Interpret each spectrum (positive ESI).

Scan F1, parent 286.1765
70.065 98 C4H8N+
72.081 8 C4H10N+
86.097 22 C5H12N+
116.071 47 C5H10NO2+
127.087 100 C6H11N2O+
143.118 11
155.082 58 C7H11N2O2+
173.092 24 C7H13N2O3+
183.113 12
229.155 21 C11H21N2O3+
286.176 17 C13H24N3O4+ (precursor)
Annotation: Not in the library, but it fragments like diprotin A (CCC(C)C(N)C(=O)N1CCCC1C(=O)NC(C(=O)O)C(C)CC) offset by -56.0626 = -C4H8. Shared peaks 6, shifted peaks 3. Likely C13H23N3O4, observed as [M+H]+. Treat the relationship as a lead only. tR 127 s.

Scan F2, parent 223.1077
120.081 100 C8H10N+ phenylalanine immonium
166.086 63 C9H12NO2+ from *NC(Cc1ccccc1)C(=O)O
177.102 26 C10H13N2O+
223.108 5 C11H15N2O3+ (precursor)
Annotation: Level 2: Glycyl-L-phenylalanine | C11H14N2O3 | [M+H]+ | NCC(=O)NC(Cc1ccccc1)C(=O)O. Class: Organic acids and derivatives / Carboxylic acids and derivatives. tR 126 s.

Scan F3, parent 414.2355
70.065 44 C4H8N+
72.081 5 C4H10N+
86.097 7 C5H12N+
130.050 7 C5H8NO3+
143.118 11 C7H15N2O+
147.077 31 C5H11N2O3+
183.149 6 C10H19N2O+
227.103 7 C10H15N2O4+
244.129 100 C10H18N3O4+
Annotation: C18H32N5O6+; most likely C18H31N5O6 as [M+H]+. No structure assigned. Class: Polypeptides. (p = 1.00). tR 128 s.
Chance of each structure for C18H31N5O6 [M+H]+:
CC(C)CC(NC(=O)CN)C(=O)N1CCCC1C(=O)NC(CCC(N)=O)C(=O)O (in silico), p=0.06
CCC(C)C(NC(=O)CN)C(=O)N1CCCC1C(=O)NC(CCC(N)=O)C(=O)O (in silico), p=0.05
not listed, p=0.89

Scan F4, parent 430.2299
70.066 7 C4H8N+
86.060 74 C4H8NO+
86.097 13 C5H12N+
143.082 20 C6H11N2O2+
143.118 13 C7H15N2O+
147.077 5 C5H11N2O3+
171.077 36 C7H11N2O3+
260.124 100 C10H18N3O5+
302.171 26 C13H24N3O5+
Annotation: C18H32N5O7+; most likely C18H31N5O7 as [M+H]+. No structure assigned. Class: Carboxylic acids and derivatives. (p = 1.00). tR 134 s.
Chance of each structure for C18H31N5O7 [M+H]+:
CC(C)CC(NC(=O)CN)C(=O)N1CC(O)CC1C(=O)NCC(=O)NC(C)C(=O)O (in silico), p=0.08
CCC(C)C(NC(=O)CN)C(=O)N1CC(O)CC1C(=O)NCC(=O)NC(C)C(=O)O (in silico), p=0.03
not listed, p=0.89

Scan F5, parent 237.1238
120.081 75 C8H10N+
146.060 11 C9H8NO+
166.086 100 C9H12NO2+
191.118 6 C11H15N2O+
237.123 6 C12H17N2O3+ (precursor)
Annotation: C12H17N2O3+; most likely C12H16N2O3 as [M+H]+. No structure assigned. Class: Carboxylic acids and derivatives. (p = 1.00). tR 125 s.
Chance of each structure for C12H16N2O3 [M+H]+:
Ala-phe, CC(N)C(=O)NC(Cc1ccccc1)C(=O)O, p=0.31
not listed, p=0.69

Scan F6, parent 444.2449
70.066 91 C4H8N+
72.081 13 C4H10N+
84.081 6 C5H10N+
86.060 9 C4H8NO+
86.097 40 C5H12N+
101.071 4 C4H9N2O+
116.071 9 C5H10NO2+
129.102 4 C6H13N2O+
130.050 6 C5H8NO3+
132.102 9 C6H14NO2+
147.076 30 C5H11N2O3+
155.082 7 C7H11N2O2+
171.076 6 C7H11N2O3+
173.092 5 C7H13N2O3+
173.129 14 C8H17N2O2+
183.149 17 C10H19N2O+
199.108 5 C9H15N2O3+
217.119 5 C9H17N2O4+
227.102 13 C10H15N2O4+
228.135 7 C10H18N3O3+
232.130 6 C9H18N3O4+
244.130 100 C10H18N3O4+
286.176 8 C13H24N3O4+
341.219 4 C16H29N4O4+
Annotation: C19H34N5O7+; most likely C19H33N5O7 as [M+H]+. No structure assigned. (p = 0.97). tR 130 s.

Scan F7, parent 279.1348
70.065 28 C4H8N+ pyrrolinium (proline/pyrrolidine immonium)
72.081 8 C4H10N+
84.081 5 C5H10N+
86.060 7
86.097 9 C5H12N+
116.071 100 C5H10NO2+ from *N1CCCC1C(=O)O
119.049 5 C8H7O+
120.081 6 C8H10N+ phenylalanine immonium
129.102 7
136.076 79 C8H10NO+ tyrosine immonium
261.087 8
279.134 19 C14H19N2O4+ (precursor)
Annotation: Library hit: tyrosyl-proline; C14H18N2O4; [M+H]+; C(=O)(O)C1CCCN1C(=O)C(N)Cc1ccc(O)cc1. (Organic acids and derivatives / Carboxylic acids and derivatives). tR 129 s.

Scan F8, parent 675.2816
70.066 100 C4H8N+
72.081 23 C4H10N+
116.070 8 C5H10NO2+
148.060 8 C5H10NO4+
157.098 26 C7H13N2O2+
185.093 26 C8H13N2O3+
199.072 4 C8H11N2O4+
217.083 8
227.066 9 C9H11N2O5+
235.092 28 C8H15N2O6+
245.077 14 C9H13N2O6+
314.134 8
332.146 93 C13H22N3O7+
483.194 4 C17H31N4O12+
Annotation: C27H43N6O14+; most likely C27H42N6O14 as [M+H]+. No structure assigned. (p = 0.92). tR 129 s.
Chance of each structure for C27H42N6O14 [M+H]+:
CC(C)C(NC(=O)C(CC(=O)O)NC(=O)C(N)CCC(=O)O)C(=O)N1CCCC1C(=O)NC(CO)C(=O)NC(CCC(=O)O)C(=O)O (in silico), p=0.10
not listed, p=0.90

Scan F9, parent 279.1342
70.066 16 C4H8N+ pyrrolinium (proline/pyrrolidine immonium)
116.071 100 C5H10NO2+ from *N1CCCC1C(=O)O
119.049 4 C8H7O+
136.076 90 C8H10NO+ tyrosine immonium
279.134 21 C14H19N2O4+ (precursor)
Annotation: tyrosyl-proline, C14H18N2O4, [M+H]+, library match (level 2). SMILES NC(Cc1ccc(O)cc1)C(=O)N1CCCC1C(=O)O. Belongs to Carboxylic acids and derivatives. tR 123 s.

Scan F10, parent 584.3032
55.023 4
70.066 84 C4H8N+
72.081 5 C4H10N+
84.081 13 C5H10N+
86.060 14 C4H8NO+
86.096 11 C5H12N+
127.087 100 C6H11N2O+
129.103 6 C6H13N2O+
130.050 8 C5H8NO3+
147.076 8 C5H11N2O3+
155.082 35 C7H11N2O2+
171.076 20 C7H11N2O3+
195.149 9 C11H19N2O+
228.098 6 C9H14N3O4+
244.129 5 C10H18N3O4+
268.129 9 C12H18N3O4+
410.242 7
Annotation: C25H42N7O9+; most likely C25H41N7O9 as [M+H]+. No structure assigned. Class: Polypeptides. (p = 0.98). tR 133 s.
Chance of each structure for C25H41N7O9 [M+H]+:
CC(C)CC(NC(=O)CNC(=O)C1CC(O)CN1C(=O)C1CCCN1C(=O)CN)C(=O)NC(CCC(N)=O)C(=O)O (in silico), p=0.08
CCC(C)C(NC(=O)CNC(=O)C1CC(O)CN1C(=O)C1CCCN1C(=O)CN)C(=O)NC(CCC(N)=O)C(=O)O (in silico), p=0.04
not listed, p=0.88

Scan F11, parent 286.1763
70.065 100 C4H8N+
72.081 8 C4H10N+
86.097 20 C5H12N+
116.071 51 C5H10NO2+
127.087 93 C6H11N2O+
143.118 15 C7H15N2O+
155.082 58 C7H11N2O2+
173.092 13 C7H13N2O3+
183.113 13 C9H15N2O2+
229.155 18 C11H21N2O3+
286.176 19 C13H24N3O4+ (precursor)
Annotation: C13H24N3O4+; most likely C13H23N3O4 as [M+H]+. No structure assigned. (p = 0.98). tR 133 s.
Chance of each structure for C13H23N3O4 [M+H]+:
Gly-Pro-Ile, CCC(C)C(NC(=O)C1CCCN1C(=O)CN)C(=O)O, p=0.16
Gly-Pro-Leu, CC(C)CC(NC(=O)C1CCCN1C(=O)CN)C(=O)O, p=0.10
not listed, p=0.74

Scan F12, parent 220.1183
69.070 6 C5H9+
72.045 8 C3H6NO+
85.065 6 C5H9O+
86.097 9 C5H12N+
90.055 100 C3H8NO2+
98.024 6 C4H4NO2+
103.075 7 C5H11O2+ from *C(O)C(C)(C)CO
110.071 4
116.034 15 C4H6NO3+ from *C(=O)NCCC(=O)O
124.076 10 C7H10NO+
142.086 6 C7H12NO2+
146.060 30
184.097 25 C9H14NO3+
202.108 38 C9H16NO4+
220.118 45 C9H18NO5+ (precursor)
Annotation: Level 2: pantothenic acid | C9H17NO5 | [M+H]+ | C(CNC(=O)C(O)C(C)(C)CO)C(=O)O. (Organooxygen compounds). tR 131 s.

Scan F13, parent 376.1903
56.050 18 C3H6N+
70.065 100 C4H8N+
72.081 11 C4H10N+
84.045 8 C4H6NO+
84.081 5 C5H10N+
86.097 35 C5H12N+
87.100 4
102.055 6 C4H8NO2+
116.071 50 C5H10NO2+
125.071 4 C6H9N2O+
129.102 5 C6H13N2O+
132.102 8 C6H14NO2+
136.076 16 C8H10NO+
153.102 7 C8H13N2O+
155.081 22 C7H11N2O2+
167.082 10 C8H11N2O2+
181.061 4 C8H9N2O3+
181.098 21 C9H13N2O2+
185.092 10 C8H13N2O3+
200.075 4 C9H14NO2S+
201.124 7 C9H17N2O3+
213.123 11 C10H17N2O3+
217.083 8 C8H13N2O5+
217.102 6 C9H17N2O2S+
229.155 30 C11H21N2O3+
233.095 5 C9H17N2O3S+
233.129 48 C13H17N2O2+
239.139 4 C12H19N2O3+
245.096 11 C10H17N2O3S+
261.124 22 C14H17N2O3+
267.134 10 C13H19N2O4+
279.134 6 C14H19N2O4+
294.182 8 C15H24N3O3+
312.193 31 C15H26N3O4+
358.180 20 C16H28N3O4S+
376.189 24 C16H30N3O5S+ (precursor)
Annotation: C16H30N3O5S+; most likely C16H29N3O5S as [M+H]+. No structure assigned. (p = 0.73). tR 130 s.

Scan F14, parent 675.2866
70.066 100 C4H8N+
72.081 21 C4H10N+
148.061 9 C5H10NO4+
157.098 21 C7H13N2O2+
185.092 32 C8H13N2O3+
199.071 9 C8H11N2O4+
217.083 6
227.067 13
235.092 29 C8H15N2O6+
245.077 18 C9H13N2O6+
314.135 5 C13H20N3O6+
332.145 86 C13H22N3O7+
Annotation: Composition C27H43N6O14+; not identified further. (p = 0.92). tR 131 s.

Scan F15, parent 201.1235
60.045 37 C2H6NO+
69.070 5 C5H9+
70.066 5 C4H8N+
86.097 100 C5H12N+
87.055 13 C3H7N2O+
90.948 12
114.091 8 C6H12NO+
118.943 13
128.107 20 C7H14NO+
136.953 6
141.102 5 C7H13N2O+
153.102 24 C8H13N2O+
155.118 8 C8H15N2O+
156.102 11 C8H14NO2+
173.129 53 C8H17N2O2+
177.956 16
183.113 18 C9H15N2O2+
201.123 63 C9H17N2O3+ (precursor)
Annotation: Composition C9H17N2O3+; not identified further. Class: Carboxylic acids and derivatives. May be an in-source fragment. (p = 1.00). tR 124 s.

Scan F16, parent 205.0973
118.065 6 C8H8N+
144.081 11 C10H10N+
146.060 67 C9H8NO+
159.092 8 C10H11N2+
188.071 100 C11H10NO2+
Annotation: Level 2: Tryptophan | C11H12N2O2 | [M+H]+ | NC(Cc1c[nH]c2ccccc12)C(=O)O Alternative with the same formula: O=C(O)CNCc1c[nH]c2ccccc12. Compound class: Organoheterocyclic compounds > Indoles and derivatives. tR 128 s.

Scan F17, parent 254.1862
70.066 3 C4H8N+
86.097 3 C5H12N+
95.060 77 C5H7N2+
112.087 68 C5H10N3+
195.113 9 C10H15N2O2+
213.123 3
218.165 10 C13H20N3+
219.050 3
236.176 51 C13H22N3O+
254.186 100 C13H24N3O2+ (precursor)
Annotation: C13H24N3O2+; most likely C13H23N3O2 as [M+H]+. No structure assigned. Class: Fatty Acyls. (p = 0.97). tR 125 s.
Chance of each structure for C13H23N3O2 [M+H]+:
CCCCCC(O)CC(=O)NCCc1cnc[nH]1 (in silico), p=0.14
not listed, p=0.86

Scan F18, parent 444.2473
70.066 69 C4H8N+
72.081 13 C4H10N+
86.060 5 C4H8NO+
86.097 22 C5H12N+
116.071 4 C5H10NO2+
130.050 7 C5H8NO3+
147.076 27 C5H11N2O3+
155.081 5 C7H11N2O2+
173.129 10 C8H17N2O2+
183.149 16 C10H19N2O+
217.118 6 C9H17N2O4+
227.104 6 C10H15N2O4+
228.134 5 C10H18N3O3+
244.129 100 C10H18N3O4+
286.176 8 C13H24N3O4+
341.219 4 C16H29N4O4+
Annotation: C19H34N5O7+; most likely C19H33N5O7 as [M+H]+. No structure assigned. (p = 0.98). tR 133 s.

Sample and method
Source: Bacteroides thetaiotaomicron
Acquired on: Q Exactive
Preparation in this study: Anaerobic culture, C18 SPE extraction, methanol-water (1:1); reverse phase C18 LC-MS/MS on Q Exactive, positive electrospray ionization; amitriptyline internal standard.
This injection: time: 0 h; treatment: Tomato extract; method: C18 reverse phase, positive mode, Q Exactive; extract: C18 SPE, methanol-water (1:1); medium: PSB; strain: VPI-5482
Project: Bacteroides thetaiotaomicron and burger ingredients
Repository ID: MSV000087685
